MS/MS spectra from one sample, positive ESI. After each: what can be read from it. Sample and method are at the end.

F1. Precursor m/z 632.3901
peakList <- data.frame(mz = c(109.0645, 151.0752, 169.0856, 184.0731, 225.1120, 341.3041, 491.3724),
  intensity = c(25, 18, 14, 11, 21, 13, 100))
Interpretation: The ion is C32H59NO9P+. Likely class: Glycerophospholipids. Observed at 1530 s.
Peaks: 109.0645 = C7H9O+; 151.0752 = C9H11O2+; 169.0856 = C9H13O3+; 184.0731 = C5H15NO4P+; 225.1120 = C12H17O4+; 341.3041 = C21H41O3+; 491.3724 = C30H51O5+

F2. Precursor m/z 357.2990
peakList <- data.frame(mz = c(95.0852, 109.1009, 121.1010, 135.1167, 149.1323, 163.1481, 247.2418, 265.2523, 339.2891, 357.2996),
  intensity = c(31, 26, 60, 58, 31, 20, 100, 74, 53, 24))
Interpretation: MG 18:1, C21H40O4, [M+H]+ (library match). The chain is known only by its carbons and double bonds. Compound class: monoacylglycerol. Observed at 1539 s.
Peaks: 95.0852 = C7H11+; 109.1009 = C8H13+; 121.1010 = C9H13+; 135.1167 = C10H15+; 149.1323 = C11H17+; 163.1481 = C12H19+; 247.2418 = C18H31+; 265.2523 = C18H33O+ loss of C3H8O3; 339.2891 = C21H39O3+ loss of H2O; 357.2996 = C21H41O4+ precursor

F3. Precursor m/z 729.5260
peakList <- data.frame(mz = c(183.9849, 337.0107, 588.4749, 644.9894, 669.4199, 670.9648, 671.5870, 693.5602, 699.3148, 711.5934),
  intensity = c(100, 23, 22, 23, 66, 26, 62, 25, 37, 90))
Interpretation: Not annotated. Observed at 1550 s.

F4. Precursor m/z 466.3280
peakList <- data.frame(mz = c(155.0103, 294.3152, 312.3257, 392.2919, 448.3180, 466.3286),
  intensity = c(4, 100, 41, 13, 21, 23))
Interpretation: Likely formula C23H48NO6P ([M+H]+, ion C23H49NO6P+). Likely class: Glycerophospholipids. Observed at 1573 s.
Peaks: 155.0103 = C3H8O5P+; 294.3152 = C20H40N+; 312.3257 = C20H42NO+; 392.2919 = C20H43NO4P+ loss of C3H6O2; 448.3180 = C23H47NO5P+ loss of H2O; 466.3286 = C23H49NO6P+ precursor

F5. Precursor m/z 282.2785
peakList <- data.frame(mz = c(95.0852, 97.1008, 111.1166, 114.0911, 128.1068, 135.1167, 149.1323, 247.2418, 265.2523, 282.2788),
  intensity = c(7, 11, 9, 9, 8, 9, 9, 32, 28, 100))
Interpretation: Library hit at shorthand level: FA 18:1 amide | C18H35NO | [M+H]+. Belongs to fatty acid amide. Observed at 1512 s.
Peaks: 95.0852 = C7H11+; 97.1008 = C7H13+; 111.1166 = C8H15+; 114.0911 = C6H12NO+; 128.1068 = C7H14NO+; 135.1167 = C10H15+; 149.1323 = C11H17+; 247.2418 = C18H31+ loss of H2O + NH3; 265.2523 = C18H33O+ loss of NH3; 282.2788 = C18H36NO+ precursor

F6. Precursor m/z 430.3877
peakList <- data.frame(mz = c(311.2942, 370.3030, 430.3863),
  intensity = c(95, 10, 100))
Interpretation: The ion is C25H52NO4+. Observed at 1605 s.
Peaks: 311.2942 = C20H39O2+; 430.3863 = C25H52NO4+ precursor

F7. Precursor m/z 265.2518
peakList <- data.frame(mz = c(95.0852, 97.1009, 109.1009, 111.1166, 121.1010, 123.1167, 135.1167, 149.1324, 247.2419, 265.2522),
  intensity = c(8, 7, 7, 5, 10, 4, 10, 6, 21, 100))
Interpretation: The ion is C18H33O+. Likely class: Fatty Acyls. Observed at 1490 s.
Peaks: 95.0852 = C7H11+; 97.1009 = C7H13+; 109.1009 = C8H13+; 111.1166 = C8H15+; 121.1010 = C9H13+; 123.1167 = C9H15+; 135.1167 = C10H15+; 149.1324 = C11H17+; 247.2419 = C18H31+ loss of H2O; 265.2522 = C18H33O+ precursor

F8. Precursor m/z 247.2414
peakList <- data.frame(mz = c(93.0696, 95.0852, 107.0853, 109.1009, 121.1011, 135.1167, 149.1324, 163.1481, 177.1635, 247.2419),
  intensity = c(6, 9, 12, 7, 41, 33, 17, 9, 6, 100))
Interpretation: The ion is C18H31+. Observed at 1501 s.
Peaks: 93.0696 = C7H9+; 95.0852 = C7H11+; 107.0853 = C8H11+; 109.1009 = C8H13+; 121.1011 = C9H13+; 135.1167 = C10H15+; 149.1324 = C11H17+ loss of C7H14; 163.1481 = C12H19+ loss of C6H12; 177.1635 = C13H21+ loss of C5H10; 247.2419 = C18H31+ precursor

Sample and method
Source: Papio anubis
Acquired on: LTQ Orbitrap Velos (Thermo Scientific)
Run details: material: fetal cardiac tissue
Title: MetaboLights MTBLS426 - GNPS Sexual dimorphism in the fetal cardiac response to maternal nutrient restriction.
Keywords: Papio anubis
